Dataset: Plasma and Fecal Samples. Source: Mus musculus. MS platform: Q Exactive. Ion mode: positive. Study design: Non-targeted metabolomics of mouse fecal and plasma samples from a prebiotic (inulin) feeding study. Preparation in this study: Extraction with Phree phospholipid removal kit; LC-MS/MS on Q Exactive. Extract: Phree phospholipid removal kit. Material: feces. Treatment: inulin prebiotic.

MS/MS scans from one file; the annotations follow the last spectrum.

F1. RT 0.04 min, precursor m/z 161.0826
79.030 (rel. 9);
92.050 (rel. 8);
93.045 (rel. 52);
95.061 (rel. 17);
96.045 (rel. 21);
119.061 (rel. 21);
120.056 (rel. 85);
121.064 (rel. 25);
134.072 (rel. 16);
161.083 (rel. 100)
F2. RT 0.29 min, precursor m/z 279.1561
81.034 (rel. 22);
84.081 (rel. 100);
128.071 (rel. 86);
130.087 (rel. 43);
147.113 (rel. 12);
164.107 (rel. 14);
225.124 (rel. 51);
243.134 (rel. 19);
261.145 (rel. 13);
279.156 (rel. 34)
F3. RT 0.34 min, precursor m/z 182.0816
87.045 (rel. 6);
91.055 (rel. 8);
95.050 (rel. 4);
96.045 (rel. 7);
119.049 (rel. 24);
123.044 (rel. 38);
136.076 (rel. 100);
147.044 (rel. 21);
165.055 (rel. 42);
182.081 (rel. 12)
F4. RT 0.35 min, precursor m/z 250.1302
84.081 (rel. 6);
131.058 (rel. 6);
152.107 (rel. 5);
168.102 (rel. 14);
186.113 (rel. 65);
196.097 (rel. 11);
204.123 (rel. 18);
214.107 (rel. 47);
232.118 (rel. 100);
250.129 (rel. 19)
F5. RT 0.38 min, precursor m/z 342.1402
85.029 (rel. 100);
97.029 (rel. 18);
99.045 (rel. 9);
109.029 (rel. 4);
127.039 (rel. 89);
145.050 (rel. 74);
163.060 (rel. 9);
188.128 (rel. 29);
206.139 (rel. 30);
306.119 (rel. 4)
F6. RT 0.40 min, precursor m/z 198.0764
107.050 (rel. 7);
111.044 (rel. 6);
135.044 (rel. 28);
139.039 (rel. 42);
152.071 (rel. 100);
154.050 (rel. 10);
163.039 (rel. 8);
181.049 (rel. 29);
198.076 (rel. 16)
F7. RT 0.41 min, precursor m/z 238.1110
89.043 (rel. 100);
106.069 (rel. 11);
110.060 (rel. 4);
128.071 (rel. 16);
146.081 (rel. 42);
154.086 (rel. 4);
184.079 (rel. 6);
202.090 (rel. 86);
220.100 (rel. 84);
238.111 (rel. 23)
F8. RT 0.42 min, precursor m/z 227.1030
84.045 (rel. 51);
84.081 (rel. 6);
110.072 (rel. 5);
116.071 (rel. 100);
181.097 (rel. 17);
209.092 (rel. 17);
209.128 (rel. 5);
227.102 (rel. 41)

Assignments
F1 (161.0826): Composition C8H9N4+; not identified further.
Assigned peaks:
- 161.083 C8H9N4+ precursor
- 134.072 C7H8N3+
- 121.064 C6H7N3+•
- 120.056 C6H6N3+
- 119.061 C7H7N2+
- 95.061 C5H7N2+
- 93.045 C5H5N2+
- 92.050 C6H6N+
- 79.030 C4H3N2+
F2 (279.1561): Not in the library, but it fragments like fructosyl-lysine (NC(CCCCNCC(=O)C(O)C(O)C(O)CO)C(=O)O) offset by -30.0106 = -CH2O. (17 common, 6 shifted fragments) Likely C11H22N2O6, observed as [M+H]+. The scaffold is a hypothesis.
Assigned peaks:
- 279.156 C11H23N2O6+ precursor
- 261.145 C11H21N2O5+
- 243.134 C11H19N2O4+
- 225.124 C11H17N2O3+
- 164.107 C10H14NO+
- 147.113 C6H15N2O2+
- 130.087 C6H12NO2+
- 128.071 C6H10NO2+
- 84.081 C5H10N+
- 81.034 C5H5O+
F3 (182.0816): C9H11NO3, seen as [M+H]+. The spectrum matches Tyrosine, NC(Cc1ccc(O)cc1)C(=O)O (MSI level 2). (Organic acids and derivatives > Carboxylic acids and derivatives).
Assigned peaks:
- 182.081 C9H12NO3+ precursor
- 165.055 C9H9O3+
- 147.044 C9H7O2+
- 136.076 C8H10NO+
- 123.044 C7H7O2+
- 119.049 C8H7O+
- 95.050 C6H7O+
- 91.055 C7H7+
F4 (250.1302): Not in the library, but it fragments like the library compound (CC(C)CC(NC(C=O)C(O)C(O)C(O)CO)C(=O)O) offset by -44.0262 = -C2H4O. 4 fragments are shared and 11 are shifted. Likely C10H19NO6, observed as [M+H]+. The link is tentative.
Assigned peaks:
- 250.129 C10H20NO6+ precursor
- 232.118 C10H18NO5+
- 214.107 C10H16NO4+
- 204.123 C9H18NO4+
- 196.097 C10H14NO3+
- 186.113 C9H16NO3+
- 168.102 C9H14NO2+
- 152.107 C9H14NO+
- 84.081 C5H10N+
F5 (342.1402): Composition C12H24NO10+; not identified further.
Assigned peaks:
- 306.119 C12H20NO8+
- 206.139 C9H20NO4+
- 188.128 C9H18NO3+
- 163.060 C6H11O5+
- 145.050 C6H9O4+
- 127.039 C6H7O3+
- 109.029 C6H5O2+
- 99.045 C5H7O2+
- 97.029 C5H5O2+
- 85.029 C4H5O2+
F6 (198.0764): [M+H]+ of dopa (C9H11NO4); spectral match. NC(Cc1ccc(O)c(O)c1)C(=O)O. Belongs to Organic acids and derivatives / Carboxylic acids and derivatives.
Assigned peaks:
- 198.076 C9H12NO4+ precursor
- 181.049 C9H9O4+
- 163.039 C9H7O3+
- 152.071 C8H10NO2+
- 139.039 C7H7O3+
- 135.044 C8H7O2+
- 111.044 C6H7O2+
- 107.050 C7H7O+
F7 (238.1110): C9H20NO4S+; most likely C9H19NO4S as [M+H]+. No structure assigned. Likely class: Organooxygen compounds.
Assigned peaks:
- 238.111 C9H20NO4S+ precursor
- 220.100 C9H18NO3S+
- 202.090 C9H16NO2S+
- 184.079 C9H14NOS+
- 154.086 C8H12NO2+
- 146.081 C6H12NO3+
- 128.071 C6H10NO2+
- 110.060 C6H8NO+
- 106.069 C4H12NS+
- 89.043 C4H9S+
Ranked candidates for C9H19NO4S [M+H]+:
- CSCCCNCC(=O)C(O)C(O)CO (in silico) (0.19)
- other (0.81)
F8 (227.1030): C10H15N2O4+; most likely C10H14N2O4 as [M+H]+. No structure assigned. Likely class: Carboxylic acids and derivatives. Confidence 0.87.
Assigned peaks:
- 227.102 C10H15N2O4+ precursor
- 209.092 C10H13N2O3+
- 181.097 C9H13N2O2+
- 116.071 C5H10NO2+
- 84.081 C5H10N+
- 84.045 C4H6NO+
Ranked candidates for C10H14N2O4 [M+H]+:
- PyroGlu-Pro, O=C1CCC(C(=O)N2CCCC2C(=O)O)N1 (0.26)
- CC1=NC(C(=O)N2CCCC2C(=O)O)CO1 (0.05)
- Cyclo(Pro-Glu), O=C(O)CCC1NC(=O)C2CCCN2C1=O (0.03)
- other (0.66)
